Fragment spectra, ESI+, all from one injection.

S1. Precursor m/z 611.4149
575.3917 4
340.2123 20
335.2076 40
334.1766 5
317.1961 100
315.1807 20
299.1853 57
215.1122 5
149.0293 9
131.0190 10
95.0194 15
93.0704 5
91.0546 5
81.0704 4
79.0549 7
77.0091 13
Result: Unassigned. Energy setting: 27.5.

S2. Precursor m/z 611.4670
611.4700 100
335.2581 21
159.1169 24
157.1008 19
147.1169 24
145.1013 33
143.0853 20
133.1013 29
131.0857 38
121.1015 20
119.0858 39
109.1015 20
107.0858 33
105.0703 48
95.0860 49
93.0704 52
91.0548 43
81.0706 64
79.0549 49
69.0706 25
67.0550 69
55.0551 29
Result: Composition C39H63O5+; not identified further. Estimated probability 0.99. Energy setting: 27.5.
Peak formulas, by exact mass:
  m/z 611.4700 precursor
  m/z 335.2581 C21H35O3+
  m/z 159.1169 C12H15+
  m/z 157.1008 C12H13+
  m/z 147.1169 C11H15+
  m/z 145.1013 C11H13+
  m/z 143.0853 C11H11+
  m/z 133.1013 C10H13+
  m/z 131.0857 C10H11+
  m/z 121.1015 C9H13+
  m/z 119.0858 C9H11+
  m/z 109.1015 C8H13+
  m/z 107.0858 C8H11+
  m/z 105.0703 C8H9+
  m/z 95.0860 C7H11+
  m/z 93.0704 C7H9+
  m/z 91.0548 C7H7+
  m/z 81.0706 C6H9+
  m/z 79.0549 C6H7+
  m/z 69.0706 C5H9+
  m/z 67.0550 C5H7+
  m/z 55.0551 C4H7+

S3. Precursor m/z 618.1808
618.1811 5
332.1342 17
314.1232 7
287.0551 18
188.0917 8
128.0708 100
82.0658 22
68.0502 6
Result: Composition C29H32NO14+; not identified further. Class: Flavonoids. Estimated probability 0.93. Energy setting: 27.5.
Peak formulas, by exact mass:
  m/z 618.1811 precursor
  m/z 332.1342 C14H22NO8+
  m/z 314.1232 C14H20NO7+
  m/z 287.0551 C15H11O6+
  m/z 188.0917 C8H14NO4+
  m/z 128.0708 C6H10NO2+
  m/z 82.0658 C5H8N+
  m/z 68.0502 C4H6N+

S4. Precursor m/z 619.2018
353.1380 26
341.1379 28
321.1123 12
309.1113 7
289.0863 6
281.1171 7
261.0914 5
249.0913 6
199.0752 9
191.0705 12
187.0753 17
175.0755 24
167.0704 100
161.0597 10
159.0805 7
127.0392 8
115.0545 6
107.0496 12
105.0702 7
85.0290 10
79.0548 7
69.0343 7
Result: Composition C30H35O14+; not identified further. Class: 2-arylbenzofuran flavonoids. Estimated probability 0.98. Energy setting: 27.5.
Peak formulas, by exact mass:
  m/z 353.1380 C21H21O5+
  m/z 341.1379 C20H21O5+
  m/z 321.1123 C20H17O4+
  m/z 289.0863 C19H13O3+
  m/z 281.1171 C18H17O3+
  m/z 261.0914 C18H13O2+
  m/z 249.0913 C17H13O2+
  m/z 199.0752 C13H11O2+
  m/z 191.0705 C11H11O3+
  m/z 187.0753 C12H11O2+
  m/z 175.0755 C11H11O2+
  m/z 167.0704 C9H11O3+
  m/z 161.0597 C10H9O2+
  m/z 159.0805 C11H11O+
  m/z 127.0392 C6H7O3+
  m/z 115.0545 C9H7+
  m/z 107.0496 C7H7O+
  m/z 105.0702 C8H9+
  m/z 85.0290 C4H5O2+
  m/z 79.0548 C6H7+
  m/z 69.0343 C4H5O+

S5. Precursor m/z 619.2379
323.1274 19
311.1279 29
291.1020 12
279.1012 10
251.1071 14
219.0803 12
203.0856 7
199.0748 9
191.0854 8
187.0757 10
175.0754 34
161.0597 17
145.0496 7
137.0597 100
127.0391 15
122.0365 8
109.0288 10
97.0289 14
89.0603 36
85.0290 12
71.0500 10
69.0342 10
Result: Composition C31H39O13+; not identified further. Estimated probability 0.97. Energy setting: 27.5.
Peak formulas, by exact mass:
  m/z 323.1274 C20H19O4+
  m/z 311.1279 C19H19O4+
  m/z 291.1020 C19H15O3+
  m/z 279.1012 C18H15O3+
  m/z 251.1071 C17H15O2+
  m/z 219.0803 C16H11O+
  m/z 203.0856 C16H11+
  m/z 199.0748 C13H11O2+
  m/z 191.0854 C15H11+
  m/z 187.0757 C12H11O2+
  m/z 175.0754 C11H11O2+
  m/z 161.0597 C10H9O2+
  m/z 145.0496 C6H9O4+
  m/z 137.0597 C8H9O2+
  m/z 127.0391 C6H7O3+
  m/z 109.0288 C6H5O2+
  m/z 97.0289 C5H5O2+
  m/z 89.0603 C4H9O2+
  m/z 85.0290 C4H5O2+
  m/z 71.0500 C4H7O+
  m/z 69.0342 C4H5O+

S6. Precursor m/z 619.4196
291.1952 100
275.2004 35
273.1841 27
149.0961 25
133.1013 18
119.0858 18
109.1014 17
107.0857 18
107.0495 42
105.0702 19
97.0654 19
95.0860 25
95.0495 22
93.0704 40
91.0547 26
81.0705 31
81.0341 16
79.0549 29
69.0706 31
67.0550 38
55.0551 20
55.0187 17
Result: Composition C36H59O8+; not identified further. Estimated probability 0.99. Energy setting: 27.5.
Peak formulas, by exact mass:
  m/z 291.1952 C18H27O3+
  m/z 275.2004 C18H27O2+
  m/z 149.0961 C10H13O+
  m/z 133.1013 C10H13+
  m/z 119.0858 C9H11+
  m/z 109.1014 C8H13+
  m/z 107.0857 C8H11+
  m/z 107.0495 C7H7O+
  m/z 105.0702 C8H9+
  m/z 97.0654 C6H9O+
  m/z 95.0860 C7H11+
  m/z 95.0495 C6H7O+
  m/z 93.0704 C7H9+
  m/z 91.0547 C7H7+
  m/z 81.0705 C6H9+
  m/z 81.0341 C5H5O+
  m/z 79.0549 C6H7+
  m/z 69.0706 C5H9+
  m/z 67.0550 C5H7+
  m/z 55.0551 C4H7+
  m/z 55.0187 C3H3O+

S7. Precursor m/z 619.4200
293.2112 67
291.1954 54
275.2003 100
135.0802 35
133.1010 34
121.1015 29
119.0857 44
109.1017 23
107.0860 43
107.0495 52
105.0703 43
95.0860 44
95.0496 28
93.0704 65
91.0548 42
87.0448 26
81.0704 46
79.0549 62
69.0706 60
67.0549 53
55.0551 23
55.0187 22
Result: Composition C36H59O8+; not identified further. Estimated probability 0.99. Energy setting: 27.5.
Peak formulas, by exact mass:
  m/z 293.2112 C18H29O3+
  m/z 291.1954 C18H27O3+
  m/z 275.2003 C18H27O2+
  m/z 135.0802 C9H11O+
  m/z 133.1010 C10H13+
  m/z 121.1015 C9H13+
  m/z 119.0857 C9H11+
  m/z 109.1017 C8H13+
  m/z 107.0860 C8H11+
  m/z 107.0495 C7H7O+
  m/z 105.0703 C8H9+
  m/z 95.0860 C7H11+
  m/z 95.0496 C6H7O+
  m/z 93.0704 C7H9+
  m/z 91.0548 C7H7+
  m/z 87.0448 C4H7O2+
  m/z 81.0704 C6H9+
  m/z 79.0549 C6H7+
  m/z 69.0706 C5H9+
  m/z 67.0549 C5H7+
  m/z 55.0551 C4H7+
  m/z 55.0187 C3H3O+

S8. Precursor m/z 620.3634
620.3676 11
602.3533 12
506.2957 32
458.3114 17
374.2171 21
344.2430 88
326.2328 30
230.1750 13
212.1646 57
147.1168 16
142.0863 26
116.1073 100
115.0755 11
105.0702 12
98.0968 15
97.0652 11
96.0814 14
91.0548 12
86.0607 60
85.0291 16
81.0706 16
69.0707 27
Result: Composition C30H54NO12+; not identified further. Estimated probability 0.95. Energy setting: 27.5.
Peak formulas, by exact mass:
  m/z 620.3676 precursor
  m/z 602.3533 C30H52NO11+ loss of H2O
  m/z 506.2957 C24H44NO10+
  m/z 458.3114 C24H44NO7+
  m/z 374.2171 C18H32NO7+
  m/z 344.2430 C18H34NO5+
  m/z 326.2328 C18H32NO4+
  m/z 230.1750 C12H24NO3+
  m/z 212.1646 C12H22NO2+
  m/z 147.1168 C11H15+
  m/z 142.0863 C7H12NO2+
  m/z 116.1073 C6H14NO+
  m/z 115.0755 C6H11O2+
  m/z 105.0702 C8H9+
  m/z 98.0968 C6H12N+
  m/z 97.0652 C6H9O+
  m/z 96.0814 C6H10N+
  m/z 91.0548 C7H7+
  m/z 86.0607 C4H8NO+
  m/z 85.0291 C4H5O2+
  m/z 81.0706 C6H9+
  m/z 69.0707 C5H9+

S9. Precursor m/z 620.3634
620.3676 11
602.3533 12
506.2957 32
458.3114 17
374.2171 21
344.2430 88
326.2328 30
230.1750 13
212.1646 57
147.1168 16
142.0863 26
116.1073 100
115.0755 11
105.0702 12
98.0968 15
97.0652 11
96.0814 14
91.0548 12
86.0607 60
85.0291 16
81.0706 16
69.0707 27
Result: Composition C30H54NO12+; not identified further. Estimated probability 0.95. Energy setting: 27.5.
Peak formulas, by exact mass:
  m/z 620.3676 precursor
  m/z 602.3533 C30H52NO11+ loss of H2O
  m/z 506.2957 C24H44NO10+
  m/z 458.3114 C24H44NO7+
  m/z 374.2171 C18H32NO7+
  m/z 344.2430 C18H34NO5+
  m/z 326.2328 C18H32NO4+
  m/z 230.1750 C12H24NO3+
  m/z 212.1646 C12H22NO2+
  m/z 147.1168 C11H15+
  m/z 142.0863 C7H12NO2+
  m/z 116.1073 C6H14NO+
  m/z 115.0755 C6H11O2+
  m/z 105.0702 C8H9+
  m/z 98.0968 C6H12N+
  m/z 97.0652 C6H9O+
  m/z 96.0814 C6H10N+
  m/z 91.0548 C7H7+
  m/z 86.0607 C4H8NO+
  m/z 85.0291 C4H5O2+
  m/z 81.0706 C6H9+
  m/z 69.0707 C5H9+

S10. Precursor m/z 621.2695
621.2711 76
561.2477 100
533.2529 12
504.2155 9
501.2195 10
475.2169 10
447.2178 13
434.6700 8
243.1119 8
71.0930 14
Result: Unassigned. Energy setting: 27.5.

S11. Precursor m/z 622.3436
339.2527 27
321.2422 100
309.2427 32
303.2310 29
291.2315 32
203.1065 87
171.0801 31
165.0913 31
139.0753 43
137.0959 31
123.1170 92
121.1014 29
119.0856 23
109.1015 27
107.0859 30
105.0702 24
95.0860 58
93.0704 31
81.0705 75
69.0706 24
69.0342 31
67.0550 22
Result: C29H52NO13+; most likely C29H48O13 as [M+NH4]+. No structure assigned. Estimated probability 0.92. Energy setting: 27.5.
Peak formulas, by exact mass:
  m/z 339.2527 C20H35O4+
  m/z 321.2422 C20H33O3+
  m/z 309.2427 C19H33O3+
  m/z 291.2315 C19H31O2+
  m/z 203.1065 C13H15O2+
  m/z 171.0801 C12H11O+
  m/z 165.0913 C10H13O2+
  m/z 139.0753 C8H11O2+
  m/z 137.0959 C9H13O+
  m/z 123.1170 C9H15+
  m/z 121.1014 C9H13+
  m/z 119.0856 C9H11+
  m/z 109.1015 C8H13+
  m/z 107.0859 C8H11+
  m/z 105.0702 C8H9+
  m/z 95.0860 C7H11+
  m/z 93.0704 C7H9+
  m/z 81.0705 C6H9+
  m/z 69.0706 C5H9+
  m/z 69.0342 C4H5O+
  m/z 67.0550 C5H7+

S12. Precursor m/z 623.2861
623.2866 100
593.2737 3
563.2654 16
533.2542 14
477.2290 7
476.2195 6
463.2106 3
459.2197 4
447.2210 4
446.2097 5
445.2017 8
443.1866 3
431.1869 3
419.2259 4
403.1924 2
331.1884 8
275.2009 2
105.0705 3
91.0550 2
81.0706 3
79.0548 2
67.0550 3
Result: C36H39N4O6+; most likely C36H38N4O6 as [M+H]+. No structure assigned. Class: Tetrapyrroles and derivatives. Estimated probability 0.91. Energy setting: 27.5.
Peak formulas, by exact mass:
  m/z 623.2866 precursor
  m/z 563.2654 C34H35N4O4+ loss of C2H4O2
  m/z 533.2542 C33H33N4O3+ loss of C3H6O3
  m/z 477.2290 C30H29N4O2+
  m/z 476.2195 C27H30N3O5+
  m/z 463.2106 C26H29N3O5+•
  m/z 447.2210 C31H29NO2+•
  m/z 419.2259 C30H29NO+•
  m/z 403.1924 C27H23N4+
  m/z 275.2009 C18H27O2+
  m/z 105.0705 C8H9+
  m/z 91.0550 C7H7+
  m/z 81.0706 C6H9+
  m/z 79.0548 C6H7+
  m/z 67.0550 C5H7+

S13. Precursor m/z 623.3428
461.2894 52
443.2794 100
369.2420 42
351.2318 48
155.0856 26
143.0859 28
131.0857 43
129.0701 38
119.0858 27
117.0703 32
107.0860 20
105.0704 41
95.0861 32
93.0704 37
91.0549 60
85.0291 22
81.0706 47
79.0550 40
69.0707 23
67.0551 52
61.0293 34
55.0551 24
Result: Composition C33H51O11+; not identified further. Estimated probability 0.97. Energy setting: 27.5.
Peak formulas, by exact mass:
  m/z 461.2894 C27H41O6+
  m/z 443.2794 C27H39O5+
  m/z 369.2420 C24H33O3+
  m/z 351.2318 C24H31O2+
  m/z 155.0856 C12H11+
  m/z 143.0859 C11H11+
  m/z 131.0857 C10H11+
  m/z 129.0701 C10H9+
  m/z 119.0858 C9H11+
  m/z 117.0703 C9H9+
  m/z 107.0860 C8H11+
  m/z 105.0704 C8H9+
  m/z 95.0861 C7H11+
  m/z 93.0704 C7H9+
  m/z 91.0549 C7H7+
  m/z 85.0291 C4H5O2+
  m/z 81.0706 C6H9+
  m/z 79.0550 C6H7+
  m/z 69.0707 C5H9+
  m/z 67.0551 C5H7+
  m/z 61.0293 C2H5O2+
  m/z 55.0551 C4H7+

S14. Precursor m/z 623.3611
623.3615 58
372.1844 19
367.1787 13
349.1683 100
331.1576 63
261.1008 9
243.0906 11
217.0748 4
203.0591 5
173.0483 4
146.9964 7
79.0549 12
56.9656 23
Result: No confident match or formula. Energy setting: 27.5.

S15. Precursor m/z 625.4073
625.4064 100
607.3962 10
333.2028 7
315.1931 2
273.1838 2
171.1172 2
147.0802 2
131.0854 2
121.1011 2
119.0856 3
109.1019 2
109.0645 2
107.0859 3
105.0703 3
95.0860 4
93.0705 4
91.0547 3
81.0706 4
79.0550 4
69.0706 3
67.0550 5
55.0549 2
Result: C36H58NaO7+; most likely C36H58O7 as [M+Na]+. No structure assigned. Estimated probability 0.90. Energy setting: 27.5.
Peak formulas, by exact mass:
  m/z 625.4064 precursor
  m/z 607.3962 C36H56NaO6+ loss of H2O
  m/z 315.1931 C18H28NaO3+
  m/z 273.1838 C16H26NaO2+
  m/z 171.1172 C13H15+
  m/z 147.0802 C10H11O+
  m/z 131.0854 C10H11+
  m/z 121.1011 C9H13+
  m/z 119.0856 C9H11+
  m/z 109.1019 C8H13+
  m/z 109.0645 C7H9O+
  m/z 107.0859 C8H11+
  m/z 105.0703 C8H9+
  m/z 95.0860 C7H11+
  m/z 93.0705 C7H9+
  m/z 91.0547 C7H7+
  m/z 81.0706 C6H9+
  m/z 79.0550 C6H7+
  m/z 69.0706 C5H9+
  m/z 67.0550 C5H7+
  m/z 55.0549 C4H7+

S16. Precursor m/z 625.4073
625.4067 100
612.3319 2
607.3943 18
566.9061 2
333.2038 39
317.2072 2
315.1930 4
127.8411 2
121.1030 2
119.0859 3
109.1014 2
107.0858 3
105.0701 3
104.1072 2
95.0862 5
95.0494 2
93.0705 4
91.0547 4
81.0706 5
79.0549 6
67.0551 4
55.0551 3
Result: C36H58NaO7+; most likely C36H58O7 as [M+Na]+. No structure assigned. Estimated probability 0.93. Energy setting: 27.5.
Peak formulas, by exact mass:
  m/z 625.4067 precursor
  m/z 333.2038 C18H30NaO4+
  m/z 315.1930 C18H28NaO3+
  m/z 119.0859 C9H11+
  m/z 109.1014 C8H13+
  m/z 107.0858 C8H11+
  m/z 105.0701 C8H9+
  m/z 95.0862 C7H11+
  m/z 95.0494 C6H7O+
  m/z 93.0705 C7H9+
  m/z 91.0547 C7H7+
  m/z 81.0706 C6H9+
  m/z 79.0549 C6H7+
  m/z 67.0551 C5H7+
  m/z 55.0551 C4H7+

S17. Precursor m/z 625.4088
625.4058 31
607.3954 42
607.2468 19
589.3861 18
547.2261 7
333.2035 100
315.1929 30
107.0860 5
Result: Unknown. Energy setting: 27.5.

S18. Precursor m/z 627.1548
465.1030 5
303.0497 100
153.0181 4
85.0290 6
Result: [M+H]+ of C27H30O17: Quercetin 3-O-sophoroside, O=c1c(OC2OC(CO)C(O)C(O)C2OC2OC(CO)C(O)C(O)C2O)c(-c2ccc(O)c(O)c2)oc2cc(O)cc(O)c12, or an isomer much like it. Class: Flavonoids. Estimated probability 0.96. Energy setting: 27.5.
Possible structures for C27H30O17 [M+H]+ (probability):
  q-Gal-glu, O=c1c(OC2OC(CO)C(O)C(O)C2O)c(-c2ccc(O)c(O)c2)oc2cc(OC3OC(CO)C(O)C(O)C3O)cc(O)c12 (24%)
  Quercetin 3-gentiobioside, O=c1c(OC2OC(COC3OC(CO)C(O)C(O)C3O)C(O)C(O)C2O)c(-c2ccc(O)c(O)c2)oc2cc(O)cc(O)c12 (7%)
  Quercetin 3-O-sophoroside, O=c1c(OC2OC(CO)C(O)C(O)C2OC2OC(CO)C(O)C(O)C2O)c(-c2ccc(O)c(O)c2)oc2cc(O)cc(O)c12 (7%)
  Quercetin-3,4'-O-di-beta-glucoside, O=c1c(OC2OC(CO)C(O)C(O)C2O)c(-c2ccc(OC3OC(CO)C(O)C(O)C3O)c(O)c2)oc2cc(O)cc(O)c12 (4%)
  Quercetin 3-beta-laminaribioside, O=c1c(OC2OC(CO)C(O)C(OC3OC(CO)C(O)C(O)C3O)C2O)c(-c2ccc(O)c(O)c2)oc2cc(O)cc(O)c12 (4%)
  not listed (54%)
Peak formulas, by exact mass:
  m/z 465.1030 C21H21O12+
  m/z 303.0497 C15H11O7+
  m/z 153.0181 C7H5O4+
  m/z 85.0290 C4H5O2+

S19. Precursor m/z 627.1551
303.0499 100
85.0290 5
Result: [M+H]+ of C27H30O17: Quercetin 3-O-sophoroside, O=c1c(OC2OC(CO)C(O)C(O)C2OC2OC(CO)C(O)C(O)C2O)c(-c2ccc(O)c(O)c2)oc2cc(O)cc(O)c12, or an isomer much like it. Class: Flavonoids. Estimated probability 0.95. Energy setting: 27.5.
Possible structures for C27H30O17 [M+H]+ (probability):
  q-Gal-glu, O=c1c(OC2OC(CO)C(O)C(O)C2O)c(-c2ccc(O)c(O)c2)oc2cc(OC3OC(CO)C(O)C(O)C3O)cc(O)c12 (24%)
  Quercetin 3-gentiobioside, O=c1c(OC2OC(COC3OC(CO)C(O)C(O)C3O)C(O)C(O)C2O)c(-c2ccc(O)c(O)c2)oc2cc(O)cc(O)c12 (7%)
  Quercetin 3-O-sophoroside, O=c1c(OC2OC(CO)C(O)C(O)C2OC2OC(CO)C(O)C(O)C2O)c(-c2ccc(O)c(O)c2)oc2cc(O)cc(O)c12 (7%)
  Quercetin-3,4'-O-di-beta-glucoside, O=c1c(OC2OC(CO)C(O)C(O)C2O)c(-c2ccc(OC3OC(CO)C(O)C(O)C3O)c(O)c2)oc2cc(O)cc(O)c12 (4%)
  Quercetin 3-beta-laminaribioside, O=c1c(OC2OC(CO)C(O)C(OC3OC(CO)C(O)C(O)C3O)C2O)c(-c2ccc(O)c(O)c2)oc2cc(O)cc(O)c12 (4%)
  not listed (54%)
Peak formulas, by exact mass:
  m/z 303.0499 C15H11O7+
  m/z 85.0290 C4H5O2+

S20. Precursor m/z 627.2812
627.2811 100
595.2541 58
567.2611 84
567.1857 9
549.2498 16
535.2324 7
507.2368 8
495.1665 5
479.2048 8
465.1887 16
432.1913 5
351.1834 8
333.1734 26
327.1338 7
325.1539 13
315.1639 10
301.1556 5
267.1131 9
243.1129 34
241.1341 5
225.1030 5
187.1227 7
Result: C35H39N4O7+; most likely C35H38N4O7 as [M+H]+. No structure assigned. Class: Tetrapyrroles and derivatives. Estimated probability 0.96. Energy setting: 27.5.
Possible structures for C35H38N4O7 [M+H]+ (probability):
  C=CC1=C(C)C(=CC2=NC(=C3c4[nH]c(Cc5[nH]c(C=O)c(C)c5CC)c(C)c4C(=O)C3C(=O)OC)C(CCC(=O)O)C2C)NC1=O (11%)
  not listed (89%)
Peak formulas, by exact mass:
  m/z 627.2811 precursor
  m/z 567.2611 C33H35N4O5+ loss of C2H4O2
  m/z 549.2498 C33H33N4O4+ loss of C2H6O3
  m/z 495.1665 C28H23N4O5+
  m/z 432.1913 C25H26N3O4+
  m/z 333.1734 C22H23NO2+•
  m/z 327.1338 C18H19N2O4+
  m/z 301.1556 C17H21N2O3+
  m/z 267.1131 C16H15N2O2+
  m/z 243.1129 C14H15N2O2+
  m/z 241.1341 C15H17N2O+
  m/z 225.1030 C14H13N2O+
  m/z 187.1227 C12H15N2+

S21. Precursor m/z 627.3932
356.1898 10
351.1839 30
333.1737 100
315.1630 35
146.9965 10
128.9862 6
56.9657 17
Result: No confident match or formula. Energy setting: 27.5.

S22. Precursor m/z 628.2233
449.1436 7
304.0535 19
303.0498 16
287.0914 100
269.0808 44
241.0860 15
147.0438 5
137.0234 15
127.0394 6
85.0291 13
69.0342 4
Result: C28H38NO15+; most likely C28H34O15 as [M+NH4]+. No structure assigned. Estimated probability 0.99. Energy setting: 27.5.
Possible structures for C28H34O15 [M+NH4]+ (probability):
  OCCc1c(OC2OC(CO)C(O)C(O)C2O)cc(-c2cc3ccc(O)cc3o2)cc1OC1OC(CO)C(O)C(O)C1O (8%)
  COc1ccc2c(c1)OC1c3ccc(OC4OC(CO)C(O)C(O)C4O)c(OC4OC(CO)C(O)C(O)C4O)c3OCC21 (6%)
  OCCc1c(O)cc(-c2cc3ccc(OC4OC(CO)C(O)C(O)C4O)cc3o2)cc1OC1OC(CO)C(O)C(O)C1O (3%)
  not listed (83%)
Peak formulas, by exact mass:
  m/z 449.1436 C22H25O10+
  m/z 303.0498 C15H11O7+
  m/z 287.0914 C16H15O5+
  m/z 269.0808 C16H13O4+
  m/z 241.0860 C15H13O3+
  m/z 147.0438 C9H7O2+
  m/z 137.0234 C7H5O3+
  m/z 127.0394 C6H7O3+
  m/z 85.0291 C4H5O2+
  m/z 69.0342 C4H5O+

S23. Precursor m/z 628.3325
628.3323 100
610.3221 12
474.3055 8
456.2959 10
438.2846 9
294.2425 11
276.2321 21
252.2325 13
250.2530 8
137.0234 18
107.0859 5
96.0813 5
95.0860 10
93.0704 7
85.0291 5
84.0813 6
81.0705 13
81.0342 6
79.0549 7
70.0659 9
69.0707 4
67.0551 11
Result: Best ion formula, uncertain: C31H50NO12+. Estimated probability 0.78. Energy setting: 27.5.
Peak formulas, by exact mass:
  m/z 628.3323 precursor
  m/z 610.3221 C31H48NO11+ loss of H2O
  m/z 474.3055 C24H44NO8+
  m/z 456.2959 C24H42NO7+
  m/z 438.2846 C24H40NO6+
  m/z 294.2425 C18H32NO2+
  m/z 276.2321 C18H30NO+
  m/z 252.2325 C16H30NO+
  m/z 250.2530 C17H32N+
  m/z 137.0234 C7H5O3+
  m/z 107.0859 C8H11+
  m/z 96.0813 C6H10N+
  m/z 95.0860 C7H11+
  m/z 93.0704 C7H9+
  m/z 85.0291 C4H5O2+
  m/z 84.0813 C5H10N+
  m/z 81.0705 C6H9+
  m/z 81.0342 C5H5O+
  m/z 79.0549 C6H7+
  m/z 70.0659 C4H8N+
  m/z 69.0707 C5H9+
  m/z 67.0551 C5H7+

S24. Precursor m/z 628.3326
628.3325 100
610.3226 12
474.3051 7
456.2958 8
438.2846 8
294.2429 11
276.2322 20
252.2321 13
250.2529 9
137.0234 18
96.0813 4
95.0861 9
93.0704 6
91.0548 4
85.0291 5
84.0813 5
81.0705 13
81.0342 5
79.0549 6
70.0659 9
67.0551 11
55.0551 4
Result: Best ion formula, uncertain: C31H50NO12+. Estimated probability 0.78. Energy setting: 27.5.
Peak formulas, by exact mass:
  m/z 628.3325 precursor
  m/z 610.3226 C31H48NO11+ loss of H2O
  m/z 456.2958 C24H42NO7+
  m/z 438.2846 C24H40NO6+
  m/z 294.2429 C18H32NO2+
  m/z 276.2322 C18H30NO+
  m/z 252.2321 C16H30NO+
  m/z 250.2529 C17H32N+
  m/z 137.0234 C7H5O3+
  m/z 96.0813 C6H10N+
  m/z 95.0861 C7H11+
  m/z 93.0704 C7H9+
  m/z 91.0548 C7H7+
  m/z 85.0291 C4H5O2+
  m/z 84.0813 C5H10N+
  m/z 81.0705 C6H9+
  m/z 81.0342 C5H5O+
  m/z 79.0549 C6H7+
  m/z 70.0659 C4H8N+
  m/z 67.0551 C5H7+
  m/z 55.0551 C4H7+

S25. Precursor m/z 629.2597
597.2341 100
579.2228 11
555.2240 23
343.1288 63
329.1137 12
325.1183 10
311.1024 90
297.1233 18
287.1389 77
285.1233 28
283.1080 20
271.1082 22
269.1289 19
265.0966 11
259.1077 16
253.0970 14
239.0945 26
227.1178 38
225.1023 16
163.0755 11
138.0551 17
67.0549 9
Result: C34H37N4O8+; most likely C34H36N4O8 as [M+H]+. No structure assigned. Class: Tetrapyrroles and derivatives. Estimated probability 0.95. Energy setting: 27.5.
Peak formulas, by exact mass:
  m/z 597.2341 C33H33N4O7+ loss of CH4O
  m/z 555.2240 C31H31N4O6+ loss of C3H6O2
  m/z 343.1288 C18H19N2O5+
  m/z 329.1137 C17H17N2O5+
  m/z 325.1183 C18H17N2O4+
  m/z 311.1024 C17H15N2O4+
  m/z 297.1233 C17H17N2O3+
  m/z 287.1389 C16H19N2O3+
  m/z 285.1233 C16H17N2O3+
  m/z 283.1080 C16H15N2O3+
  m/z 271.1082 C15H15N2O3+
  m/z 269.1289 C16H17N2O2+
  m/z 259.1077 C14H15N2O3+
  m/z 253.0970 C15H13N2O2+
  m/z 239.0945 C15H13NO2+•
  m/z 227.1178 C14H15N2O+
  m/z 225.1023 C14H13N2O+
  m/z 163.0755 C10H11O2+
  m/z 138.0551 C7H8NO2+
  m/z 67.0549 C5H7+

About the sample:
Study organism: Morus alba
MS platform: Q Exactive
Project: Reference metabolome of Morus alba, several tissues, redundant spectra removed
